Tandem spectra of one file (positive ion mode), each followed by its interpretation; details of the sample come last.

{"Id": "S1", "PrecursorMz": 236.1279, "ChargeState": "1+", "productMz": [126.0552, 138.0550, 168.0656, 176.0705, 176.1069, 186.0759, 190.1224, 204.1019, 204.1384, 216.7992, 218.0808, 218.1174, 218.1533, 236.1280], "I": [3, 6, 2, 2, 7, 2, 5, 35, 2, 9, 3, 17, 3, 100], "annotation": ["C6H8NO2+", "C7H8NO2+", "C8H10NO3+", "C10H10NO2+", "C11H14NO+", "", "C12H16NO+", "C12H14NO2+", "", "", "", "C13H16NO2+", "", "precursor"]}
-> Ion C13H18NO3+, likely [M+H]+ of C13H17NO3; structure open. Elutes at 2.8 min.

{"Id": "S2", "PrecursorMz": 280.1039, "ChargeState": "1+", "productMz": [113.0236, 122.0965, 136.0618, 145.0493, 182.1176, 188.0566, 206.0672, 220.0823, 242.1384, 248.0781, 248.1281, 262.1075, 262.1435, 280.1033], "I": [5, 3, 21, 1, 4, 45, 9, 31, 4, 8, 3, 3, 9, 100], "annotation": ["C5H5O3+", "C8H12N+", "C5H6N5+", "", "", "C8H6N5O+", "C8H8N5O2+", "", "", "C10H10N5O3+", "", "", "", "precursor"]}
-> Ion C11H14N5O4+, likely [M+H]+ of C11H13N5O4; structure open. Likely class: Carboxylic acids and derivatives. Elutes at 2.8 min.
Candidates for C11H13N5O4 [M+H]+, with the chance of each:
- 17% COC(=O)CC(Nc1ncnc2nc[nH]c12)C(=O)OC (in silico)
- 83% not listed

{"Id": "S3", "PrecursorMz": 305.1493, "ChargeState": "1+", "productMz": [229.1335, 234.1356, 243.1124, 245.0917, 245.1285, 261.1230, 261.1602, 273.0866, 273.1230, 277.1183, 287.1029, 287.1395, 301.6981, 305.1491], "I": [26, 3, 3, 3, 5, 4, 2, 3, 17, 3, 9, 9, 3, 100], "annotation": ["C14H17N2O+", "", "C14H15N2O2+", "C13H13N2O3+", "C14H17N2O2+", "C14H17N2O3+", "C15H21N2O2+", "", "C15H17N2O3+", "C14H17N2O4+", "", "C16H19N2O3+", "", "precursor"]}
-> Ion formula C16H21N2O4+; adduct and structure open. Elutes at 2.9 min.

{"Id": "S4", "PrecursorMz": 294.1334, "ChargeState": "1+", "productMz": [202.1226, 230.0811, 230.1173, 234.1121, 234.1487, 247.9673, 252.9729, 262.1073, 262.1427, 270.9833, 276.0863, 276.1225, 276.1586, 294.1331], "I": [8, 5, 5, 6, 7, 10, 6, 58, 11, 13, 5, 18, 9, 100], "annotation": ["C13H16NO+", "C13H12NO3+", "C14H16NO2+", "C13H16NO3+", "", "", "", "C14H16NO4+", "", "", "", "", "", "precursor"]}
-> Ion formula C15H20NO5+; adduct and structure open. Elutes at 2.9 min.

{"Id": "S5", "PrecursorMz": 157.0859, "ChargeState": "1+", "productMz": [56.9655, 69.0706, 74.9382, 79.0548, 93.0704, 95.0496, 95.0860, 97.0652, 111.0807, 115.9643, 121.0650, 133.9747, 139.0753, 157.0859], "I": [4, 5, 4, 31, 76, 3, 4, 81, 58, 19, 25, 5, 100, 13], "annotation": ["", "C5H9+", "", "C6H7+", "C7H9+", "", "C7H11+", "C6H9O+", "C7H11O+", "", "C8H9O+", "", "C8H11O2+", "precursor"]}
-> Ion formula C8H13O3+; adduct and structure open. Elutes at 2.9 min.

{"Id": "S6", "PrecursorMz": 309.1802, "ChargeState": "1+", "productMz": [86.0970, 136.0757, 137.0597, 147.0441, 179.0703, 196.0968, 249.1597, 273.1238, 277.1184, 277.1544, 291.0985, 291.1340, 292.1176, 309.1800], "I": [86, 31, 7, 2, 34, 100, 5, 2, 4, 5, 4, 9, 4, 38], "annotation": ["C5H12N+", "C8H10NO+", "C8H9O2+", "C9H7O2+", "C10H11O3+", "C10H14NO3+", "C14H21N2O2+", "", "", "", "", "", "", "precursor"]}
-> Level 3: related to the [M+H]+ ion of Ile-Tyr, CCC(C)C(N)C(=O)NC(Cc1ccc(O)cc1)C(=O)O, with +CH2 (+14.0157 Da). That gives C16H24N2O4 ([M+H]+). The link is tentative. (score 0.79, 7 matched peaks). Elutes at 2.9 min.

{"Id": "S7", "PrecursorMz": 388.2440, "ChargeState": "1+", "productMz": [72.0815, 84.0450, 86.0970, 89.0603, 116.0708, 133.0860, 144.0656, 158.0812, 172.1079, 176.0918, 185.1650, 213.1598, 327.2012, 388.2479], "I": [20, 7, 58, 9, 17, 6, 23, 6, 8, 100, 42, 16, 7, 21], "annotation": ["C4H10N+", "C4H6NO+", "C5H12N+", "C4H9O2+", "C5H10NO2+", "C6H13O3+", "C6H10NO3+", "C7H12NO3+", "C7H14N3O2+", "C7H14NO4+", "C10H21N2O+", "C11H21N2O2+", "", "precursor"]}
-> Ion C18H34N3O6+, likely [M+H]+ of C18H33N3O6; structure open. Elutes at 2.9 min.

{"Id": "S8", "PrecursorMz": 289.1756, "ChargeState": "1+", "productMz": [84.0449, 86.0970, 98.0605, 116.0708, 144.0655, 146.1175, 197.1284, 211.1441, 217.1227, 225.1229, 257.1495, 271.1077, 271.1650, 289.1756], "I": [24, 47, 39, 17, 5, 46, 28, 47, 7, 5, 21, 32, 100, 7], "annotation": ["C4H6NO+", "C5H12N+", "C5H8NO+", "C5H10NO2+", "C6H10NO3+", "C7H16NO2+", "C10H17N2O2+", "C11H19N2O2+", "", "C11H17N2O3+", "C12H21N2O4+", "", "C13H23N2O4+", "precursor"]}
-> Ion C13H25N2O5+, likely [M+H]+ of C13H24N2O5; structure open. Likely class: Carboxylic acids and derivatives. Elutes at 2.9 min.
Candidates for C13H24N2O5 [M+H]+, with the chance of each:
- 13% COC(=O)CCC(N)C(=O)NC(CC(C)C)C(=O)OC (in silico)
- 87% not listed

{"Id": "S9", "PrecursorMz": 327.2011, "ChargeState": "1+", "productMz": [87.0446, 89.0602, 107.0707, 133.0860, 177.1121, 200.1060, 216.2121, 216.2255, 283.1750, 327.2017], "I": [3, 100, 2, 60, 15, 2, 4, 2, 3, 20], "annotation": ["", "C4H9O2+", "", "C6H13O3+", "C8H17O4+", "", "", "", "", "precursor"]}
-> Ion formula C14H31O8+; adduct and structure open. Elutes at 3.0 min.

{"Id": "S10", "PrecursorMz": 296.1491, "ChargeState": "1+", "productMz": [74.0243, 149.0961, 165.0911, 191.1067, 192.1018, 208.1332, 216.0283, 223.1328, 238.1073, 250.1437, 254.1385, 264.1229, 278.1380, 296.1490], "I": [5, 9, 12, 7, 6, 6, 3, 3, 8, 21, 3, 3, 2, 100], "annotation": ["C2H4NO2+", "C10H13O+", "C10H13O2+", "C12H15O2+", "C11H14NO2+", "C12H18NO2+", "", "C13H19O3+", "C12H16NO4+", "C14H20NO3+", "C13H20NO4+", "C14H18NO4+", "", "precursor"]}
-> Ion C15H22NO5+, likely [M+H]+ of C15H21NO5; structure open. Elutes at 3.0 min.

{"Id": "S11", "PrecursorMz": 277.1546, "ChargeState": "1+", "productMz": [70.0658, 120.0810, 130.0863, 245.0919, 277.1544], "I": [11, 35, 100, 2, 27], "annotation": ["C4H8N+", "C8H10N+", "C6H12NO2+", "", "precursor"]}
-> Ion C15H21N2O3+, likely [M+H]+ of C15H20N2O3; structure open. Likely class: Carboxylic acids and derivatives. Elutes at 3.0 min.
Candidates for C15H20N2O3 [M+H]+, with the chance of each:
- 14% COC(=O)C1CCCN1C(=O)C(N)Cc1ccccc1 (in silico)
- 86% not listed

{"Id": "S12", "PrecursorMz": 218.1022, "ChargeState": "1+", "productMz": [84.0450, 98.0605, 116.0708, 126.0552, 130.0864, 138.0549, 144.0655, 158.0811, 165.0911, 183.1016, 186.0759, 200.0916, 204.0866, 218.1024], "I": [2, 5, 3, 3, 2, 2, 9, 100, 3, 12, 6, 4, 11, 4], "annotation": ["", "C5H8NO+", "", "", "", "", "C6H10NO3+", "C7H12NO3+", "", "", "C8H12NO4+", "C9H14NO4+", "C8H14NO5+", "precursor"]}
-> Ion formula C9H16NO5+; adduct and structure open. Likely class: Carboxylic acids and derivatives. Elutes at 3.1 min.

{"Id": "S13", "PrecursorMz": 279.1339, "ChargeState": "1+", "productMz": [72.0813, 120.0808, 203.1180, 219.1009, 219.1128, 219.1968, 229.0967, 233.1282, 234.1124, 247.1075, 251.1385, 261.1230, 262.1071, 279.1337], "I": [4, 4, 12, 4, 4, 11, 5, 9, 5, 44, 4, 15, 5, 100], "annotation": ["C4H10N+", "C8H10N+", "C12H15N2O+", "", "C12H15N2O2+", "", "C13H13N2O2+", "C13H17N2O2+", "C13H16NO3+", "C13H15N2O3+", "", "C14H17N2O3+", "C14H16NO4+", "precursor"]}
-> Ion formula C14H19N2O4+; adduct and structure open. Elutes at 3.1 min.

{"Id": "S14", "PrecursorMz": 326.1597, "ChargeState": "1+", "productMz": [74.0243, 80.0501, 95.0860, 140.0707, 175.1117, 179.1066, 202.1226, 203.1066, 207.1379, 235.1327, 262.1433, 280.1540, 308.1476, 326.1591], "I": [17, 7, 8, 6, 32, 12, 7, 51, 11, 13, 6, 17, 10, 100], "annotation": ["C2H4NO2+", "C5H6N+", "C7H11+", "C7H10NO2+", "C12H15O+", "C11H15O2+", "C13H16NO+", "C13H15O2+", "C13H19O2+", "C14H19O3+", "", "C15H22NO4+", "", "precursor"]}
-> Ion C16H24NO6+, likely [M+H]+ of C16H23NO6; structure open. Likely class: Carboxylic acids and derivatives. Elutes at 3.1 min.

{"Id": "S15", "PrecursorMz": 323.1234, "ChargeState": "1+", "productMz": [120.0810, 124.0757, 180.1019, 234.1122, 261.1242, 263.1031, 277.1191, 291.0973, 291.1344, 305.1141, 305.1509, 306.0976, 306.1317, 323.1249], "I": [19, 8, 18, 7, 8, 7, 17, 11, 12, 28, 14, 9, 6, 100], "annotation": ["C8H10N+", "C7H10NO+", "C10H14NO2+", "C13H16NO3+", "C14H17N2O3+", "C13H15N2O4+", "C14H17N2O4+", "C14H15N2O5+", "", "C15H17N2O5+", "", "C15H16NO6+", "", "precursor"]}
-> Ion formula C15H19N2O6+; adduct and structure open. Elutes at 3.1 min.

{"Id": "S16", "PrecursorMz": 267.1436, "ChargeState": "1+", "productMz": [59.0499, 87.0446, 89.0602, 103.0392, 117.0548, 121.0861, 133.0860, 161.0808, 207.1225, 267.1447], "I": [20, 3, 21, 2, 100, 2, 15, 4, 2, 4], "annotation": ["C3H7O+", "", "C4H9O2+", "", "C5H9O3+", "", "C6H13O3+", "", "", "precursor"]}
-> Ion formula C11H23O7+; adduct and structure open. Likely class: Carboxylic acids and derivatives. Elutes at 3.1 min.

{"Id": "S17", "PrecursorMz": 323.1600, "ChargeState": "1+", "productMz": [84.0449, 116.0708, 120.0809, 121.0649, 131.0492, 144.0655, 163.0753, 180.1018, 186.0914, 246.1124, 306.1334, 323.1600], "I": [20, 2, 100, 6, 4, 9, 6, 91, 4, 6, 9, 14], "annotation": ["C4H6NO+", "", "C8H10N+", "C8H9O+", "", "C6H10NO3+", "C10H11O2+", "C10H14NO2+", "", "C14H16NO3+", "C16H20NO5+", "precursor"]}
-> Ion formula C16H23N2O5+; adduct and structure open. Likely class: Carboxylic acids and derivatives. Elutes at 3.1 min.

{"Id": "S18", "PrecursorMz": 264.1957, "ChargeState": "1+", "productMz": [58.0659, 69.0706, 91.0547, 129.0912, 172.1331, 232.0963, 246.1117, 264.1956], "I": [5, 1, 36, 2, 23, 1, 2, 100], "annotation": ["C3H8N+", "C5H9+", "C7H7+", "C7H13O2+", "C9H18NO2+", "", "", "precursor"]}
-> Ion C16H26NO2+, likely [M]+ of C16H26NO2; structure open. Elutes at 3.1 min.
Candidates, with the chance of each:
- 21% COC(=O)CCCCC[N+](C)(C)Cc1ccccc1 as [M]+ (in silico)
- 9% methyl 6-[benzyl(ethyl)amino]hexanoate, CCN(CCCCCC(=O)OC)Cc1ccccc1 as [M+H]+
- 70% not listed

{"Id": "S19", "PrecursorMz": 306.2061, "ChargeState": "1+", "productMz": [121.0650, 131.0492, 137.0599, 149.0597, 163.0752, 166.0863, 186.0912, 206.1175, 220.9269, 246.1123, 274.1063, 274.1420, 288.1217, 306.2059], "I": [14, 5, 3, 18, 2, 9, 2, 28, 3, 22, 3, 2, 4, 100], "annotation": ["C8H9O+", "C9H7O+", "C8H9O2+", "C9H9O2+", "C10H11O2+", "C9H12NO2+", "", "C12H16NO2+", "", "", "", "", "", "precursor"]}
-> Ion C18H28NO3+, likely [M+H]+ of C18H27NO3; structure open. Elutes at 3.1 min.
Candidates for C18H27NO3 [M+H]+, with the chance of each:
- 13% CC1(C)CC(O)CC(C)(C)N1CCOC(=O)c1ccccc1 (in silico)
- 87% not listed

{"Id": "S20", "PrecursorMz": 233.1284, "ChargeState": "1+", "productMz": [146.0603, 159.0914, 159.1168, 173.0961, 173.1073, 174.0546, 187.1116, 201.1022, 201.1382, 205.0972, 215.0814, 215.1063, 215.1180, 233.1282], "I": [3, 2, 3, 3, 3, 2, 2, 26, 2, 2, 3, 2, 2, 100], "annotation": ["C9H8NO+", "C10H11N2+", "C12H15+", "C12H13O+", "C11H13N2+", "C10H8NO2+", "", "C12H13N2O+", "", "C11H13N2O2+", "", "", "C13H15N2O+", "precursor"]}
-> Ion formula C13H17N2O2+; adduct and structure open. Elutes at 3.1 min.

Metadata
Species named by the depositors: Synechococcus and Environmental
MS platform: Q-Exactive HF
Study design: An interlaboratory comparison of dissolved organic matter (DOM) samples analysed by LC-MS/MS in one lab. Samples include environmental and Synechococcus-derived DOM extracts, with dilution or mixing series, plus blanks and a QC mix.
Preparation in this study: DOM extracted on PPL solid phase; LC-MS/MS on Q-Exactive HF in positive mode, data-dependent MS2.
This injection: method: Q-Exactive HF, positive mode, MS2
Project: InterLab DOM Comparison Lab 8 - Raw and mzML files
MassIVE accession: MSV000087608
